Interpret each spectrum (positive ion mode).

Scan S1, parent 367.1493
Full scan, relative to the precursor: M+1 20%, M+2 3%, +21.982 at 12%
{"mzs": [118.067, 129.070, 130.066, 132.081, 142.066, 143.074, 144.081, 146.061, 154.066, 155.073, 156.082, 157.086, 158.097, 160.076, 166.065, 168.079, 168.083, 170.059, 171.063, 180.081, 182.060, 183.066, 183.092, 184.075, 185.080, 186.092, 188.071, 196.076, 202.088, 208.075, 212.072, 224.070, 229.098, 230.081, 258.115, 332.115], "intensities": [192, 419, 433, 247, 200, 191, 828, 268, 408, 135, 1000, 191, 191, 319, 187, 173, 192, 816, 117, 182, 834, 315, 131, 652, 133, 117, 312, 125, 263, 121, 247, 123, 175, 702, 124, 237], "label": ["", "C10H9+", "C9H8N+", "C9H10N+", "", "", "C10H10N+", "C9H8NO+", "", "", "C11H10N+", "", "C11H12N+", "C10H10NO+", "C12H8N+", "", "", "C11H8NO+ (loss of C6H15NO6)", "", "C13H10N+ (loss of C4H13NO7)", "C12H8NO+ (loss of C5H15NO6)", "", "C12H11N2+ (loss of C5H12O7)", "C12H10NO+ (loss of C5H13NO6)", "", "C12H12NO+ (loss of C5H11NO6)", "C11H10NO2+ (loss of C6H13NO5)", "C13H10NO+ (loss of C4H13NO6)", "C12H12NO2+ (loss of C5H11NO5)", "C14H10NO+ (loss of C3H13NO6)", "", "", "C13H13N2O2+ (loss of C4H10O5)", "C13H12NO3+ (loss of C4H11NO4)", "C15H16NO3+ (loss of C2H7NO4)", "C17H18NO6+ (loss of H2O + NH3)"]}
Call: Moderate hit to 1-beta-D-Glucopyranosyl-L-tryptophan, NC(Cc1cn(C2OC(CO)C(O)C(O)C2O)c2ccccc12)C(=O)O; C17H22N2O7 as [M+H]+. The formula is firmer than the structure. Belongs to Nucleosides, nucleotides, and analogues / Nucleoside and nucleotide analogues. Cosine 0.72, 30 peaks. Retention time: 1.5 min. CE 15.

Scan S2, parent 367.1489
{"mzs": [118.064, 127.057, 130.067, 132.045, 132.079, 142.065, 144.086, 146.060, 154.066, 156.082, 157.086, 158.060, 158.097, 160.040, 160.076, 166.065, 168.081, 170.060, 180.079, 182.061, 184.078, 185.075, 188.036, 188.071, 191.087, 194.095, 202.087, 206.047, 212.071, 229.101, 230.081, 231.079, 231.850, 250.014, 254.080, 255.167], "intensities": [304, 212, 376, 932, 184, 189, 210, 448, 264, 965, 555, 198, 255, 1000, 301, 206, 493, 814, 379, 611, 804, 168, 284, 345, 230, 193, 353, 618, 221, 429, 445, 195, 186, 192, 166, 178], "label": ["C8H8N+", "", "C9H8N+", "C8H6NO+", "", "C10H8N+", "", "C9H8NO+", "C11H8N+", "C11H10N+", "C8H13O3+", "C10H8NO+", "C11H12N+", "C9H6NO2+", "C10H10NO+", "C12H8N+", "C12H10N+ (loss of C5H13NO7)", "C11H8NO+ (loss of C6H15NO6)", "", "C12H8NO+ (loss of C5H15NO6)", "", "", "C10H6NO3+ (loss of C7H17NO4)", "C11H10NO2+ (loss of C6H13NO5)", "C15H11+ (loss of C2H12N2O7)", "C14H12N+ (loss of C3H11NO7)", "C12H12NO2+ (loss of C5H11NO5)", "C10H8NO4+ (loss of C7H15NO3)", "", "C6H17N2O7+ (loss of C11H6)", "C13H12NO3+ (loss of C4H11NO4)", "C12H11N2O3+ (loss of C5H12O4)", "", "", "C15H12NO3+ (loss of C2H11NO4)", ""]}
Call: The ion is C17H23N2O7+. Retention time: 1.7 min. CE 15.

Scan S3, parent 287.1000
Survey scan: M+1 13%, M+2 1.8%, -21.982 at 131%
{"mzs": [105.033, 108.083, 110.064, 123.053, 124.037, 124.056, 126.075, 128.108, 130.064, 133.053, 151.048, 152.033, 152.053, 155.117, 158.060, 159.040, 160.088, 169.052, 169.058, 169.063, 174.019, 174.023, 192.031, 205.103, 222.049, 228.160, 231.119, 241.094, 242.079, 242.105, 243.084, 269.090, 270.074, 271.069, 271.078, 287.100], "intensities": [11, 7, 9, 100, 23, 12, 9, 25, 11, 10, 188, 67, 13, 7, 6, 10, 6, 9, 41, 12, 6, 14, 9, 6, 6, 12, 8, 51, 103, 9, 24, 11, 233, 9, 35, 1000], "label": ["C7H5O+ (loss of C6H11N2NaO3)", "", "", "C4H8N2NaO+ (loss of C9H8O3)", "C4H7NNaO2+ (loss of C9H9NO2)", "", "", "C7H14NO+ (loss of C6H2NNaO3)", "C7H9NNa+ (loss of C6H7NO4)", "", "C5H8N2NaO2+ (loss of C8H8O2)", "C5H7NNaO3+ (loss of C8H9NO)", "", "", "", "", "", "", "C5H10N2NaO3+ (loss of C8H6O)", "C10H10NaO+ (loss of C3H6N2O3)", "", "", "", "", "", "", "", "C12H14N2NaO2+ (loss of CH2O2)", "C12H13NNaO3+ (loss of CH3NO)", "", "", "C13H14N2NaO3+ (loss of H2O)", "C13H13NNaO4+ (loss of NH3)", "", "", "C13H16N2NaO4+ precursor"]}
Call: [M+Na]+ of C13H16N2O4: Phenylacetylglutamine, NC(=O)CCC(NC(=O)Cc1ccccc1)C(=O)O. Class: Carboxylic acids and derivatives. Retention time: 2.4 min. CE 15.
Possible structures for C13H16N2O4 [M+Na]+ (probability): Phenylacetylglutamine, NC(=O)CCC(NC(=O)Cc1ccccc1)C(=O)O: 91%; none of these: 9%

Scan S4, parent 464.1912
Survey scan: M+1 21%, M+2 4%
{"mzs": [115.055, 137.061, 143.049, 152.108, 160.052, 171.044, 175.077, 188.047, 203.070, 204.074, 288.159, 289.162, 290.170, 464.190], "intensities": [53, 120, 83, 41, 63, 68, 34, 25, 1000, 99, 537, 92, 24, 66], "label": ["C9H7+", "C8H9O2+", "C10H7O+", "C9H14NO+", "", "C11H7O2+", "", "", "C12H11O3+", "", "C17H22NO3+ (loss of C6H8O6)", "", "", "C23H30NO9+ precursor"]}
Call: Ion C23H30NO9+, likely [M+H]+ of C23H29NO9; structure open. Class: Organooxygen compounds. Retention time: 6.0 min. CE 15.
Possible structures for C23H29NO9 [M+H]+ (probability): COc1cc(C=CC=CC(=O)N2CCCCC2)ccc1OC1OC(C(=O)O)C(O)C(O)C1O (in silico): 21%; COc1ccc(C=CC=CC(=O)N2CCCCC2)cc1OC1OC(C(=O)O)C(O)C(O)C1O (in silico): 3%; none of these: 76%

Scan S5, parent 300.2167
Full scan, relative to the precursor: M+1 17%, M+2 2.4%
{"mzs": [102.076, 103.006, 103.052, 105.070, 105.969, 106.075, 109.103, 111.118, 119.085, 121.102, 122.106, 123.082, 128.061, 129.078, 138.092, 139.112, 140.115, 144.102, 145.102, 145.107, 148.122, 161.138, 162.114, 164.008, 166.036, 171.067, 189.868, 195.092, 195.786, 196.848, 213.056, 217.013, 230.042, 241.144, 242.145, 300.216], "intensities": [57, 62, 26, 42, 57, 23, 25, 195, 21, 233, 21, 26, 20, 135, 24, 816, 75, 560, 33, 23, 20, 19, 47, 100, 22, 94, 22, 29, 22, 19, 19, 21, 19, 277, 36, 1000], "label": ["", "", "", "C8H9+ (loss of C8H21NO4)", "", "", "", "C8H15+ (loss of C8H15NO4)", "", "C9H13+ (loss of C7H17NO4)", "", "", "", "", "", "C9H15O+ (loss of C7H15NO3)", "", "C7H14NO2+ (loss of C9H16O2)", "", "", "", "", "", "", "", "", "", "", "", "", "", "", "", "C13H21O4+ (loss of C3H9N)", "", "C16H30NO4+ precursor"]}
Call: The ion is C16H30NO4+. Retention time: 6.3 min. CE 15.

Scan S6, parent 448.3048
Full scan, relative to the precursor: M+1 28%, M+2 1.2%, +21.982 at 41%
{"mzs": [105.071, 107.086, 119.086, 131.086, 133.101, 135.117, 145.102, 146.105, 147.117, 149.133, 157.101, 159.117, 161.131, 171.116, 183.118, 185.132, 199.149, 201.163, 209.133, 213.164, 215.180, 225.164, 227.180, 241.197, 245.154, 309.258, 310.261, 319.242, 337.246, 337.253, 338.255, 355.263, 356.267, 412.283, 430.294, 448.305], "intensities": [82, 99, 96, 96, 74, 58, 486, 71, 122, 146, 92, 113, 56, 66, 54, 107, 193, 121, 65, 164, 106, 66, 113, 66, 73, 1000, 261, 140, 83, 260, 70, 467, 182, 121, 128, 97], "label": ["C8H9+", "C8H11+", "C9H11+", "C10H11+", "C10H13+", "C10H15+", "C11H13+", "", "C11H15+", "C11H17+", "C12H13+", "C12H15+", "", "C13H15+", "C14H15+", "C14H17+", "C15H19+", "C15H21+", "C16H17+", "C16H21+", "C16H23+", "C17H21+", "C17H23+", "C18H25+", "C16H21O2+", "C23H33+ (loss of C3H9NO5)", "", "C24H31+ (loss of C2H11NO5)", "", "C24H33O+ (loss of C2H9NO4)", "", "C24H35O2+ (loss of C2H7NO3)", "", "C26H38NO3+ (loss of 2 H2O)", "C26H40NO4+ (loss of H2O)", "C26H42NO5+ precursor"]}
Call: The ion is C26H42NO5+. Class: Steroids and steroid derivatives. Retention time: 7.3 min. CE 15.

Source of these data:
Mass spectrometer: Waters SYNAPT G2-S
